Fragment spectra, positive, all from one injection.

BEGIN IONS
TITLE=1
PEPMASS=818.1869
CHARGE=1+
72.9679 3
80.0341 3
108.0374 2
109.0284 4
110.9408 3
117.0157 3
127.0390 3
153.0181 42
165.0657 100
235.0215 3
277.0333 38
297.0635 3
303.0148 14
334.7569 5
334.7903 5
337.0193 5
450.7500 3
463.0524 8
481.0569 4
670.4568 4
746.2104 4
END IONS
Unknown. Elutes at 217 s.

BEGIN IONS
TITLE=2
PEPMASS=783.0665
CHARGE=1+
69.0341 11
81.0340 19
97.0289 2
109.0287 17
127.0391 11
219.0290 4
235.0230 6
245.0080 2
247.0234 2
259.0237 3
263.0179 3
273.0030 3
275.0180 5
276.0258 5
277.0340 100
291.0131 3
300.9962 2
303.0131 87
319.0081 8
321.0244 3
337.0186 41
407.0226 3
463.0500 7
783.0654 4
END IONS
The ion is C34H23O22+. Likely class: Tannins. Elutes at 220 s.

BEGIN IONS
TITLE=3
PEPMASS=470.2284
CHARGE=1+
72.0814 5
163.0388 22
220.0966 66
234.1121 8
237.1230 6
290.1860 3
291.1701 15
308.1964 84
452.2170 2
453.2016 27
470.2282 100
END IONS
The ion is C25H32N3O6+. Elutes at 218 s.

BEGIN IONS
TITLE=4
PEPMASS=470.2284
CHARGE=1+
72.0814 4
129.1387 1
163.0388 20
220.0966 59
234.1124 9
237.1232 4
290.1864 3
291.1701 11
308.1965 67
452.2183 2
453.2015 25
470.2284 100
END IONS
Assigned ions: 453.2015 C25H29N2O6+, 308.1965 C16H26N3O3+, 220.0966 C12H14NO3+, 163.0388 C9H7O3+. The ion is C25H32N3O6+. Elutes at 219 s.

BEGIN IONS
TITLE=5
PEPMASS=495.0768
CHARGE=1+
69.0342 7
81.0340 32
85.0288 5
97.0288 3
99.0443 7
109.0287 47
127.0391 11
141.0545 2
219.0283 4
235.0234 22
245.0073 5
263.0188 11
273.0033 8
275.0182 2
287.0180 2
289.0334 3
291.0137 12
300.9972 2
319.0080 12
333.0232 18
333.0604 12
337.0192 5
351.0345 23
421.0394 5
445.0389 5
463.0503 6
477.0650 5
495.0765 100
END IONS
Fragments: 351.0345 C15H11O10+, 235.0234 C11H7O6+, 109.0287 C6H5O2+, 81.0340 C5H5O+. The ion is C21H19O14+. Elutes at 219 s.

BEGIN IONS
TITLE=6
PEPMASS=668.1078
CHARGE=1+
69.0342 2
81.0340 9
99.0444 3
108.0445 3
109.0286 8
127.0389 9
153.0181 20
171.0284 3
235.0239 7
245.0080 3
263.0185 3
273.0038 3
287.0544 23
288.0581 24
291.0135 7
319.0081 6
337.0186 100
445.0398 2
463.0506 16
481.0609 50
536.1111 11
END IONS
Peaks explained: 481.0609 C20H17O14+, 337.0186 C14H9O10+. Ion C27H26NO19+, likely [M+NH4]+ of C27H22O19; structure open. Likely class: Tannins. Elutes at 219 s.

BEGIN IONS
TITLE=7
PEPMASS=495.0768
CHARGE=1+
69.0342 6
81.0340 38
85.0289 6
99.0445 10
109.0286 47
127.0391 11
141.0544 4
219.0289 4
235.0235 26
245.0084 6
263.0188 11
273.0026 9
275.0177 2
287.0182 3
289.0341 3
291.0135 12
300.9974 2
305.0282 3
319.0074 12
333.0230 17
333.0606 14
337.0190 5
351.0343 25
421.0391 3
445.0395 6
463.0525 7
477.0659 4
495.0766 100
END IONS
The ion is C21H19O14+. Elutes at 217 s.

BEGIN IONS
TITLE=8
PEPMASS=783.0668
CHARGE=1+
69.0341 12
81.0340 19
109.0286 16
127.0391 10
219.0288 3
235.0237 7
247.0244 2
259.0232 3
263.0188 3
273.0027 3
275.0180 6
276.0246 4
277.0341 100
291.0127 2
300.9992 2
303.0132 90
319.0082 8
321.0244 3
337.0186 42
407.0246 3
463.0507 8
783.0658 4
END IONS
Fragment formulas: 337.0186 C14H9O10+, 277.0341 C13H9O7+, 81.0340 C5H5O+. The ion is C34H23O22+. Likely class: Tannins. Elutes at 219 s.

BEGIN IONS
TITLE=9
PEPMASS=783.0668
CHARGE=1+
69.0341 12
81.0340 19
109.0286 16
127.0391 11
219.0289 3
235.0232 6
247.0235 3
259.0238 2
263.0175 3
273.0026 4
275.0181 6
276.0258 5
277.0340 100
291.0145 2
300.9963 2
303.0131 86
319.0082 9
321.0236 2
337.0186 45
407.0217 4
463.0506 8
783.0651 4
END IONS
Assigned ions: 337.0186 C14H9O10+, 277.0340 C13H9O7+, 81.0340 C5H5O+. The ion is C34H23O22+. Likely class: Tannins. Elutes at 218 s.

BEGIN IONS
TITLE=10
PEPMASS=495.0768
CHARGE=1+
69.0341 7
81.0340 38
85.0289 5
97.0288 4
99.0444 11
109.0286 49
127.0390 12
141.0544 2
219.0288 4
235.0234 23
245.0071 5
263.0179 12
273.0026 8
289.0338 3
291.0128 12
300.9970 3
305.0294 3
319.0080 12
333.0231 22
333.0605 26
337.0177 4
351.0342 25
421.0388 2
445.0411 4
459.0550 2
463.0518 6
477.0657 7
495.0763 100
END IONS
Fragment formulas: 351.0342 C15H11O10+, 333.0605 C16H13O8+, 333.0231 C15H9O9+, 235.0234 C11H7O6+, 109.0286 C6H5O2+, 81.0340 C5H5O+. The ion is C21H19O14+. Elutes at 221 s.

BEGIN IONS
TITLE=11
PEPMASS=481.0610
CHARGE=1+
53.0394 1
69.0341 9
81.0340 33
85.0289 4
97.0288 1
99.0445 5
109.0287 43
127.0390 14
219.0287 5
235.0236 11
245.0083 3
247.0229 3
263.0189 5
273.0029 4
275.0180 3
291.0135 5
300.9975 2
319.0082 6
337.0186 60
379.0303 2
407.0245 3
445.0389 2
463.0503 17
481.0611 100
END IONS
The ion is C20H17O14+. Likely class: Tannins. Elutes at 222 s.

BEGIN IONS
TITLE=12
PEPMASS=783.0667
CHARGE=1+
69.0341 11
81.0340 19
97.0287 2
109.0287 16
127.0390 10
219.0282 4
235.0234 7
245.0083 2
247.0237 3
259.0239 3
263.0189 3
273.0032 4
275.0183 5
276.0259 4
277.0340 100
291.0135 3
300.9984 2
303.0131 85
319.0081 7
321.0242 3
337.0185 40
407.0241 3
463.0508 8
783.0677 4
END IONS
Main product ions: 337.0185 C14H9O10+, 277.0340 C13H9O7+. The ion is C34H23O22+. Likely class: Tannins. Elutes at 222 s.

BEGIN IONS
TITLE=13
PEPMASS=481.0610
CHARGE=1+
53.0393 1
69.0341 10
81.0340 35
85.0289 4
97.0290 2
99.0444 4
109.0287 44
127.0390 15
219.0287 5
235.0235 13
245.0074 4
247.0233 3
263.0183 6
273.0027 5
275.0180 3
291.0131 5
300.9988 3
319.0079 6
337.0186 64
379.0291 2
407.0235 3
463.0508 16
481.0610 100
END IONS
The ion is C20H17O14+. Likely class: Tannins. Elutes at 220 s.

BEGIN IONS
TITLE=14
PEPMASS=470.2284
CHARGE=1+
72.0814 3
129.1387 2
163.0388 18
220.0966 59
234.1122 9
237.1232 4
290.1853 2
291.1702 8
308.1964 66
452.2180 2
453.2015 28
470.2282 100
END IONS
The ion is C25H32N3O6+. Elutes at 222 s.

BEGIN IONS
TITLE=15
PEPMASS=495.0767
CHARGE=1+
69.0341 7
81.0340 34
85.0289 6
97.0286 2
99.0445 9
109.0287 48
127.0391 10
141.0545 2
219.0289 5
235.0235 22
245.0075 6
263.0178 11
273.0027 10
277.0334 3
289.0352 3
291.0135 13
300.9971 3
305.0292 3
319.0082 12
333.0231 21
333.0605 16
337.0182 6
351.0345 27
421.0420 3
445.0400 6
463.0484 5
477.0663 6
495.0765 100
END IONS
The ion is C21H19O14+. Elutes at 220 s.

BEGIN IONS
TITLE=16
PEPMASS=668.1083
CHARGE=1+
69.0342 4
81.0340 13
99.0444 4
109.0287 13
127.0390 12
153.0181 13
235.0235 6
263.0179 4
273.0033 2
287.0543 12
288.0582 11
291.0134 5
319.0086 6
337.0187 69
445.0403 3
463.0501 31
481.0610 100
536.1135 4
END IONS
Ion C27H26NO19+, likely [M+NH4]+ of C27H22O19; structure open. Likely class: Tannins. Elutes at 222 s.

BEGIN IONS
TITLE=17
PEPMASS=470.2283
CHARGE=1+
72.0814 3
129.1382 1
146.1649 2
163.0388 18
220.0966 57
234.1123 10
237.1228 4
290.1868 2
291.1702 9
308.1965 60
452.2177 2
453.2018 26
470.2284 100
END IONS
The ion is C25H32N3O6+. Elutes at 221 s.

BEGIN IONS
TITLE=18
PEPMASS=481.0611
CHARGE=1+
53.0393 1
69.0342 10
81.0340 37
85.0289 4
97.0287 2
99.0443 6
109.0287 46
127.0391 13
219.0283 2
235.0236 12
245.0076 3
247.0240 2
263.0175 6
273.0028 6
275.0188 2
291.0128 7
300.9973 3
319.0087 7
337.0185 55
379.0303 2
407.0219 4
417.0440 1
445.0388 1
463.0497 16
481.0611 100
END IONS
Main product ions: 463.0497 C20H15O13+, 337.0185 C14H9O10+, 109.0287 C6H5O2+, 81.0340 C5H5O+. The ion is C20H17O14+. Likely class: Tannins. Elutes at 217 s.

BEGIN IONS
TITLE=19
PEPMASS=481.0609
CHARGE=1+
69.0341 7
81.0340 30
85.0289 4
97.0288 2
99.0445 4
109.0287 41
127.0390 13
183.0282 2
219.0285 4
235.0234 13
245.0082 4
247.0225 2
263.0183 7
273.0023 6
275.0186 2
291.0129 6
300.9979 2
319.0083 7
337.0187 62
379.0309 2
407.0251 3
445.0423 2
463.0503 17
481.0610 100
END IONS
Main product ions: 463.0503 C20H15O13+, 337.0187 C14H9O10+, 235.0234 C11H7O6+, 109.0287 C6H5O2+, 81.0340 C5H5O+, 69.0341 C4H5O+. The ion is C20H17O14+. Likely class: Tannins. Elutes at 219 s.

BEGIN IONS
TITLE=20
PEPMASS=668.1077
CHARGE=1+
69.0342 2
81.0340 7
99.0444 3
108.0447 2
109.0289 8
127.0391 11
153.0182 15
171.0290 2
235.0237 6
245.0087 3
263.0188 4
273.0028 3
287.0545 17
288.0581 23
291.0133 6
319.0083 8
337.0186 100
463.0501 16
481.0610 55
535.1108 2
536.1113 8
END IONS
Ion C27H26NO19+, likely [M+NH4]+ of C27H22O19; structure open. Likely class: Tannins. Elutes at 218 s.

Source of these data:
Sample origin: Ricinus communis
Instrument: Orbitrap Fusion
This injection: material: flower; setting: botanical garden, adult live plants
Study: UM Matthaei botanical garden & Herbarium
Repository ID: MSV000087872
